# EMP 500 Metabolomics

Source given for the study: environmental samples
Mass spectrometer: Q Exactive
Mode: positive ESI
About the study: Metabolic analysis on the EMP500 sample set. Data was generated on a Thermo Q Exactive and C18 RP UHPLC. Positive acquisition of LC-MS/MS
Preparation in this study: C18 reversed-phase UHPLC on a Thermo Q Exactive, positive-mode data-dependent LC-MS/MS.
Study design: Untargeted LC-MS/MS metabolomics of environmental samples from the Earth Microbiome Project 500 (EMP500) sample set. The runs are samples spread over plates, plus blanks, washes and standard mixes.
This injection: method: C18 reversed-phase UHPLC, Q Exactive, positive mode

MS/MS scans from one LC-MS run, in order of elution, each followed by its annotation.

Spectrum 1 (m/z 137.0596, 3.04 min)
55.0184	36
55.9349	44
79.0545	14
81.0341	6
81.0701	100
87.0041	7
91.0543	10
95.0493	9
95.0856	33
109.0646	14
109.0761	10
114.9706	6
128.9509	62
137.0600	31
The ion is C8H9O2+. Estimated probability 1.00.
Annotated peaks: m/z 55.0184 C3H3O+ (C5H6O lost) | m/z 79.0545 C6H7+ (C2H2O2 lost) | m/z 81.0341 C5H5O+ (C3H4O lost) | m/z 81.0701 C6H9+ (C2O2 lost) | m/z 91.0543 C7H7+ (CH2O2 lost) | m/z 95.0493 C6H7O+ (C2H2O lost) | m/z 109.0646 C7H9O+ (CO lost) | m/z 137.0600 C8H9O2+ precursor

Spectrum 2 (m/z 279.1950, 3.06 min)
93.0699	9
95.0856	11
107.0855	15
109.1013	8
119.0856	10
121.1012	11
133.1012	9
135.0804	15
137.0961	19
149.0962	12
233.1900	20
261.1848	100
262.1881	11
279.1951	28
The ion is C17H27O3+. Estimated probability 0.99.
Annotated peaks: m/z 93.0699 C7H9+ (C10H18O3 lost) | m/z 95.0856 C7H11+ (C10H16O3 lost) | m/z 107.0855 C8H11+ (C9H16O3 lost) | m/z 109.1013 C8H13+ (C9H14O3 lost) | m/z 119.0856 C9H11+ (C8H16O3 lost) | m/z 121.1012 C9H13+ (C8H14O3 lost) | m/z 133.1012 C10H13+ (C7H14O3 lost) | m/z 135.0804 C9H11O+ (C8H16O2 lost) | m/z 137.0961 C9H13O+ (C8H14O2 lost) | m/z 149.0962 C10H13O+ (C7H14O2 lost) | m/z 233.1900 C16H25O+ (CH2O2 lost) | m/z 261.1848 C17H25O2+ (H2O lost) | m/z 279.1951 C17H27O3+ precursor

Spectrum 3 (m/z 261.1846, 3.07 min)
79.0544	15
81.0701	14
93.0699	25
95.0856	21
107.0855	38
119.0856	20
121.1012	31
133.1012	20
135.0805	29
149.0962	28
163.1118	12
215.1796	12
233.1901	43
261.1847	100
The ion is C17H25O2+. Estimated probability 1.00. May be an in-source fragment of 2.
Annotated peaks: m/z 79.0544 C6H7+ (C11H18O2 lost) | m/z 81.0701 C6H9+ (C11H16O2 lost) | m/z 93.0699 C7H9+ (C10H16O2 lost) | m/z 95.0856 C7H11+ (C10H14O2 lost) | m/z 107.0855 C8H11+ (C9H14O2 lost) | m/z 119.0856 C9H11+ (C8H14O2 lost) | m/z 121.1012 C9H13+ (C8H12O2 lost) | m/z 133.1012 C10H13+ (C7H12O2 lost) | m/z 135.0805 C9H11O+ (C8H14O lost) | m/z 149.0962 C10H13O+ (C7H12O lost) | m/z 163.1118 C11H15O+ (C6H10O lost) | m/z 215.1796 C16H23+ (CH2O2 lost) | m/z 233.1901 C16H25O+ (CO lost) | m/z 261.1847 C17H25O2+ precursor

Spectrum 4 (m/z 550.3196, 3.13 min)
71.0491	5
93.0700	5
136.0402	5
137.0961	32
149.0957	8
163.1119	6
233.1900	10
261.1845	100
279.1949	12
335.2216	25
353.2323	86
Ion C26H48NO11+, likely [M+NH4]+ of C26H44O11; structure open. Estimated probability 0.98.
Annotated peaks: m/z 71.0491 C4H7O+ | m/z 93.0700 C7H9+ | m/z 137.0961 C9H13O+ | m/z 149.0957 C10H13O+ | m/z 163.1119 C11H15O+ | m/z 233.1900 C16H25O+ | m/z 261.1845 C17H25O2+ | m/z 279.1949 C17H27O3+ | m/z 353.2323 C20H33O5+ (C6H15NO6 lost)

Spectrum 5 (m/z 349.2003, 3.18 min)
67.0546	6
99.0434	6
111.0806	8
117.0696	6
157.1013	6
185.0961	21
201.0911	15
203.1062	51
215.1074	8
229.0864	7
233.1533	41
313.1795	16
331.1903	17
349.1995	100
The ion is C20H29O5+. Estimated probability 1.00.
Annotated peaks: m/z 67.0546 C5H7+ | m/z 99.0434 C5H7O2+ | m/z 111.0806 C7H11O+ | m/z 117.0696 C9H9+ | m/z 157.1013 C12H13+ (C8H16O5 lost) | m/z 185.0961 C13H13O+ (C7H16O4 lost) | m/z 201.0911 C13H13O2+ (C7H16O3 lost) | m/z 203.1062 C13H15O2+ (C7H14O3 lost) | m/z 215.1074 C14H15O2+ (C6H14O3 lost) | m/z 233.1533 C15H21O2+ (C5H8O3 lost) | m/z 313.1795 C20H25O3+ (2 H2O lost) | m/z 331.1903 C20H27O4+ (H2O lost) | m/z 349.1995 C20H29O5+ precursor

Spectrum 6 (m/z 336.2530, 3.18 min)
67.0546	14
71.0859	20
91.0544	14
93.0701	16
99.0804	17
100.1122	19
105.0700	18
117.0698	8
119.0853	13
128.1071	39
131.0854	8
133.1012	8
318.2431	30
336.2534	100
The ion is C20H34NO3+. Estimated probability 1.00.
Annotated peaks: m/z 67.0546 C5H7+ | m/z 71.0859 C5H11+ | m/z 91.0544 C7H7+ | m/z 93.0701 C7H9+ | m/z 99.0804 C6H11O+ | m/z 100.1122 C6H14N+ | m/z 105.0700 C8H9+ | m/z 117.0698 C9H9+ | m/z 119.0853 C9H11+ | m/z 128.1071 C7H14NO+ | m/z 131.0854 C10H11+ | m/z 133.1012 C10H13+ | m/z 318.2431 C20H32NO2+ (H2O lost) | m/z 336.2534 C20H34NO3+ precursor

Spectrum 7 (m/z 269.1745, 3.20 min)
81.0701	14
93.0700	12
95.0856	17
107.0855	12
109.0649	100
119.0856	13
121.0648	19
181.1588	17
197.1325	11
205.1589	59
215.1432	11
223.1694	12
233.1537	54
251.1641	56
The ion is C15H25O4+. Estimated probability 1.00.
Annotated peaks: m/z 81.0701 C6H9+ (C9H16O4 lost) | m/z 93.0700 C7H9+ (C8H16O4 lost) | m/z 95.0856 C7H11+ (C8H14O4 lost) | m/z 107.0855 C8H11+ (C7H14O4 lost) | m/z 109.0649 C7H9O+ (C8H16O3 lost) | m/z 119.0856 C9H11+ (C6H14O4 lost) | m/z 121.0648 C8H9O+ (C7H16O3 lost) | m/z 181.1588 C12H21O+ (C3H4O3 lost) | m/z 197.1325 C15H17+ (H8O4 lost) | m/z 205.1589 C14H21O+ (CH2O2 + H2O lost) | m/z 215.1432 C15H19O+ (3 H2O lost) | m/z 223.1694 C14H23O2+ (CH2O2 lost) | m/z 233.1537 C15H21O2+ (2 H2O lost) | m/z 251.1641 C15H23O3+ (H2O lost)

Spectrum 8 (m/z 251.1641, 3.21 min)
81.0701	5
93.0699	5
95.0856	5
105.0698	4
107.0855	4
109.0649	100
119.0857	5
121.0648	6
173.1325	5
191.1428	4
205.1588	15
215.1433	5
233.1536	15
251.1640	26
The ion is C15H23O3+. Estimated probability 1.00. Possibly an in-source product of 7.
Annotated peaks: m/z 81.0701 C6H9+ (C9H14O3 lost) | m/z 93.0699 C7H9+ (C8H14O3 lost) | m/z 95.0856 C7H11+ (C8H12O3 lost) | m/z 107.0855 C8H11+ (C7H12O3 lost) | m/z 109.0649 C7H9O+ (C8H14O2 lost) | m/z 119.0857 C9H11+ (C6H12O3 lost) | m/z 121.0648 C8H9O+ (C7H14O2 lost) | m/z 173.1325 C13H17+ (C2H6O3 lost) | m/z 191.1428 C13H19O+ (C2H4O2 lost) | m/z 205.1588 C14H21O+ (CH2O2 lost) | m/z 215.1433 C15H19O+ (2 H2O lost) | m/z 233.1536 C15H21O2+ (H2O lost) | m/z 251.1640 C15H23O3+ precursor
